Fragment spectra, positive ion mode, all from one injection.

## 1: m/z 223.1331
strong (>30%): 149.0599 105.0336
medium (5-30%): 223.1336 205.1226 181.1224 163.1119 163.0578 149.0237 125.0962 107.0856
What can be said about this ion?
Ion formula C13H19O3+; adduct and structure open. Confidence 1.00. Retention time: 484 s.
Annotated peaks: 105.0336 = C7H5O+; 107.0856 = C8H11+; 125.0962 = C8H13O+; 149.0599 = C9H9O2+; 163.1119 = C11H15O+; 181.1224 = C11H17O2+; 205.1226 = C13H17O2+; 223.1336 = C13H19O3+ (precursor)

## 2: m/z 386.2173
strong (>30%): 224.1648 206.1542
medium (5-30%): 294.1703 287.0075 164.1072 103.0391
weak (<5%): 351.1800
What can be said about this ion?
C19H32NO7+; most likely C19H31NO7 as [M+H]+. No structure assigned. Confidence 0.95. Retention time: 485 s.
Annotated peaks: 103.0391 = C4H7O3+; 164.1072 = C10H14NO+; 206.1542 = C13H20NO+; 224.1648 = C13H22NO2+; 294.1703 = C16H24NO4+; 351.1800 = C19H27O6+

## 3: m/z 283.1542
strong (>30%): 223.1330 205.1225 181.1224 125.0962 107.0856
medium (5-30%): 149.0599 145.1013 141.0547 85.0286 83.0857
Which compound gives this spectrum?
Ion formula C15H23O5+; adduct and structure open. Confidence 1.00. Retention time: 485 s.
Annotated peaks: 83.0857 = C6H11+; 85.0286 = C4H5O2+; 107.0856 = C8H11+; 125.0962 = C8H13O+; 141.0547 = C7H9O3+; 145.1013 = C11H13+; 149.0599 = C9H9O2+; 181.1224 = C11H17O2+; 205.1225 = C13H17O2+; 223.1330 = C13H19O3+

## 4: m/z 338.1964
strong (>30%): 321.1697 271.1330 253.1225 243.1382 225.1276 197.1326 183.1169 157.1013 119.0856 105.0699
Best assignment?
C18H28NO5+; most likely C18H24O5 as [M+NH4]+. No structure assigned. Confidence 1.00. Retention time: 486 s.
Annotated peaks: 105.0699 = C8H9+; 119.0856 = C9H11+; 157.1013 = C12H13+; 183.1169 = C14H15+; 197.1326 = C15H17+; 225.1276 = C16H17O+; 243.1382 = C16H19O2+; 253.1225 = C17H17O2+; 271.1330 = C17H19O3+; 321.1697 = C18H25O5+

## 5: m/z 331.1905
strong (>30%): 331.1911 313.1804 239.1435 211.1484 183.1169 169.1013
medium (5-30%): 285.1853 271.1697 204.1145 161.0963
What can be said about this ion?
Ion formula C20H27O4+; adduct and structure open. Confidence 1.00. Retention time: 488 s.
Annotated peaks: 161.0963 = C11H13O+; 169.1013 = C13H13+; 183.1169 = C14H15+; 204.1145 = C13H16O2+•; 211.1484 = C16H19+; 239.1435 = C17H19O+; 271.1697 = C18H23O2+; 285.1853 = C19H25O2+; 313.1804 = C20H25O3+; 331.1911 = C20H27O4+ (precursor)

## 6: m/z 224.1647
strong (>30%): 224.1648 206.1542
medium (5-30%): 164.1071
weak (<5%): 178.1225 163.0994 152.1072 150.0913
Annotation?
Ion formula C13H22NO2+; adduct and structure open. Confidence 1.00. Retention time: 489 s.
Annotated peaks: 150.0913 = C9H12NO+; 152.1072 = C9H14NO+; 164.1071 = C10H14NO+; 178.1225 = C11H16NO+; 206.1542 = C13H20NO+; 224.1648 = C13H22NO2+ (precursor)

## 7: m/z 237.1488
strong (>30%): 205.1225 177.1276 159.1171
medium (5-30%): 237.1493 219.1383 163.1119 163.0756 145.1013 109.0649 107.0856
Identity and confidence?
Level 3: related to the [M+H]+ ion of Methyl jasmonate, CCC=CCC1C(=O)CCC1CC(=O)OC, with +C (+12.0000 Da). 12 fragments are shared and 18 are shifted. Likely C14H20O3, observed as [M+H]+. Treat the relationship as a lead only. Retention time: 490 s.
Annotated peaks: 107.0856 = C8H11+; 109.0649 = C7H9O+; 145.1013 = C11H13+; 159.1171 = C12H15+; 163.0756 = C10H11O2+; 163.1119 = C11H15O+; 177.1276 = C12H17O+; 205.1225 = C13H17O2+; 219.1383 = C14H19O2+; 237.1493 = C14H21O3+ (precursor)

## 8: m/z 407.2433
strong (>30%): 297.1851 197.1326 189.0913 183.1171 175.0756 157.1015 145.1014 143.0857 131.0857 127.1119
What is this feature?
C23H35O6+; most likely C23H34O6 as [M+H]+. No structure assigned. Confidence 0.94. Retention time: 491 s.
Annotated peaks: 127.1119 = C8H15O+; 131.0857 = C10H11+; 143.0857 = C11H11+; 145.1014 = C11H13+; 157.1015 = C12H13+; 175.0756 = C11H11O2+; 183.1171 = C14H15+; 189.0913 = C12H13O2+; 197.1326 = C15H17+; 297.1851 = C20H25O2+

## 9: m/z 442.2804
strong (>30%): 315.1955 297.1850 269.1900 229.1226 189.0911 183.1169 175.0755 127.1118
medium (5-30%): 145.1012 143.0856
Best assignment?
C23H40NO7+; most likely C23H36O7 as [M+NH4]+. No structure assigned. Confidence 0.98. Retention time: 494 s.
Annotated peaks: 127.1118 = C8H15O+; 143.0856 = C11H11+; 145.1012 = C11H13+; 175.0755 = C11H11O2+; 183.1169 = C14H15+; 189.0911 = C12H13O2+; 229.1226 = C15H17O2+; 297.1850 = C20H25O2+; 315.1955 = C20H27O3+

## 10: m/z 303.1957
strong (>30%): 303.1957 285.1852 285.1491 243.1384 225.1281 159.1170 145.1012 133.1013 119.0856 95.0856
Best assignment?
Ion formula C19H27O3+; adduct and structure open. Confidence 1.00. Retention time: 494 s.
Annotated peaks: 95.0856 = C7H11+; 119.0856 = C9H11+; 133.1013 = C10H13+; 145.1012 = C11H13+; 159.1170 = C12H15+; 225.1281 = C16H17O+; 243.1384 = C16H19O2+; 285.1852 = C19H25O2+; 303.1957 = C19H27O3+ (precursor)

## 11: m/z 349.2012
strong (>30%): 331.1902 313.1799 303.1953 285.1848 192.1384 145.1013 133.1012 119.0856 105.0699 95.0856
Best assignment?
Ion formula C20H29O5+; adduct and structure open. Confidence 1.00. Retention time: 496 s.
Annotated peaks: 95.0856 = C7H11+; 105.0699 = C8H9+; 119.0856 = C9H11+; 133.1012 = C10H13+; 145.1013 = C11H13+; 285.1848 = C19H25O2+; 303.1953 = C19H27O3+; 313.1799 = C20H25O3+; 331.1902 = C20H27O4+

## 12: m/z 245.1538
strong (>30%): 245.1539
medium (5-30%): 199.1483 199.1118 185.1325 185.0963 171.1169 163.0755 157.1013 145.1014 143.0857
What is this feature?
Ion formula C16H21O2+; adduct and structure open. Confidence 1.00. Retention time: 496 s.
Annotated peaks: 143.0857 = C11H11+; 145.1014 = C11H13+; 157.1013 = C12H13+; 163.0755 = C10H11O2+; 171.1169 = C13H15+; 185.0963 = C13H13O+; 185.1325 = C14H17+; 199.1118 = C14H15O+; 199.1483 = C15H19+; 245.1539 = C16H21O2+ (precursor)

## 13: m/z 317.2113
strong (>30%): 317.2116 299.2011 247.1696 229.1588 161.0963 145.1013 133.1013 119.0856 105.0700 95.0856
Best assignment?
Ion formula C20H29O3+; adduct and structure open. Confidence 1.00. Retention time: 497 s.
Annotated peaks: 95.0856 = C7H11+; 105.0700 = C8H9+; 119.0856 = C9H11+; 133.1013 = C10H13+; 145.1013 = C11H13+; 161.0963 = C11H13O+; 229.1588 = C16H21O+; 247.1696 = C16H23O2+; 299.2011 = C20H27O2+; 317.2116 = C20H29O3+ (precursor)

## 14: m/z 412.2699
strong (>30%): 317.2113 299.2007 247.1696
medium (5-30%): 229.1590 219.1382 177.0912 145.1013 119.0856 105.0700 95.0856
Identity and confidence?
C22H38NO6+; most likely C22H34O6 as [M+NH4]+. No structure assigned. Confidence 1.00. Retention time: 497 s.
Annotated peaks: 95.0856 = C7H11+; 105.0700 = C8H9+; 119.0856 = C9H11+; 145.1013 = C11H13+; 177.0912 = C11H13O2+; 219.1382 = C14H19O2+; 247.1696 = C16H23O2+; 299.2007 = C20H27O2+; 317.2113 = C20H29O3+

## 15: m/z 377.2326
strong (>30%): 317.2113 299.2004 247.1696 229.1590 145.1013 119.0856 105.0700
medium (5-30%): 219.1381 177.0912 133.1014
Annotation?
Ion formula C22H33O5+; adduct and structure open. Confidence 1.00. Retention time: 500 s.
Annotated peaks: 105.0700 = C8H9+; 119.0856 = C9H11+; 133.1014 = C10H13+; 145.1013 = C11H13+; 177.0912 = C11H13O2+; 219.1381 = C14H19O2+; 229.1590 = C16H21O+; 247.1696 = C16H23O2+; 299.2004 = C20H27O2+; 317.2113 = C20H29O3+

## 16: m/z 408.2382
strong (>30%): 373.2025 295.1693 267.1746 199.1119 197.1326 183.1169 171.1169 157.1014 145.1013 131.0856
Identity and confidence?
Ion formula C22H34NO6+; adduct and structure open. Confidence 1.00. Retention time: 501 s.
Annotated peaks: 131.0856 = C10H11+; 145.1013 = C11H13+; 157.1014 = C12H13+; 171.1169 = C13H15+; 183.1169 = C14H15+; 197.1326 = C15H17+; 199.1119 = C14H15O+; 267.1746 = C19H23O+; 295.1693 = C20H23O2+; 373.2025 = C22H29O5+

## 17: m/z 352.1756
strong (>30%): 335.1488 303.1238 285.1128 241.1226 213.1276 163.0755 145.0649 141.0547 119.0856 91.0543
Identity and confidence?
C18H26NO6+; most likely C18H22O6 as [M+NH4]+. No structure assigned. Confidence 1.00. Retention time: 503 s.
Annotated peaks: 91.0543 = C7H7+; 119.0856 = C9H11+; 141.0547 = C7H9O3+; 145.0649 = C10H9O+; 163.0755 = C10H11O2+; 213.1276 = C15H17O+; 241.1226 = C16H17O2+; 285.1128 = C17H17O4+; 303.1238 = C17H19O5+; 335.1488 = C18H23O6+

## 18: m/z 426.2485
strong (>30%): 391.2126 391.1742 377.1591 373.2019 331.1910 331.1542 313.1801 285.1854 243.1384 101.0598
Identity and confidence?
C22H36NO7+; most likely C22H32O7 as [M+NH4]+. No structure assigned. Confidence 0.97. Retention time: 504 s.
Annotated peaks: 101.0598 = C5H9O2+; 285.1854 = C19H25O2+; 313.1801 = C20H25O3+; 331.1542 = C19H23O5+; 331.1910 = C20H27O4+; 373.2019 = C22H29O5+; 391.2126 = C22H31O6+

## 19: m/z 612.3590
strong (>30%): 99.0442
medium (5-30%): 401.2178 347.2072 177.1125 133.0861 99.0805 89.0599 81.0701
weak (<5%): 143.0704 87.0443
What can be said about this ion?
C28H54NO13+; most likely C28H50O13 as [M+NH4]+. No structure assigned. Confidence 0.97. Retention time: 505 s.
Annotated peaks: 81.0701 = C6H9+; 87.0443 = C4H7O2+; 89.0599 = C4H9O2+; 99.0442 = C5H7O2+; 99.0805 = C6H11O+; 133.0861 = C6H13O3+; 143.0704 = C7H11O3+; 177.1125 = C8H17O4+; 347.2072 = C17H31O7+

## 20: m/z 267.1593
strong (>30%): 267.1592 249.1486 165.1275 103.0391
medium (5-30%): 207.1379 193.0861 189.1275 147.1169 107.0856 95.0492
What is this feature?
Ion formula C15H23O4+; adduct and structure open. Confidence 1.00. Retention time: 506 s.
Annotated peaks: 95.0492 = C6H7O+; 103.0391 = C4H7O3+; 107.0856 = C8H11+; 147.1169 = C11H15+; 165.1275 = C11H17O+; 189.1275 = C13H17O+; 193.0861 = C11H13O3+; 207.1379 = C13H19O2+; 249.1486 = C15H21O3+; 267.1592 = C15H23O4+ (precursor)

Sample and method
Source given for the study: environmental samples
Instrument: Q Exactive
Study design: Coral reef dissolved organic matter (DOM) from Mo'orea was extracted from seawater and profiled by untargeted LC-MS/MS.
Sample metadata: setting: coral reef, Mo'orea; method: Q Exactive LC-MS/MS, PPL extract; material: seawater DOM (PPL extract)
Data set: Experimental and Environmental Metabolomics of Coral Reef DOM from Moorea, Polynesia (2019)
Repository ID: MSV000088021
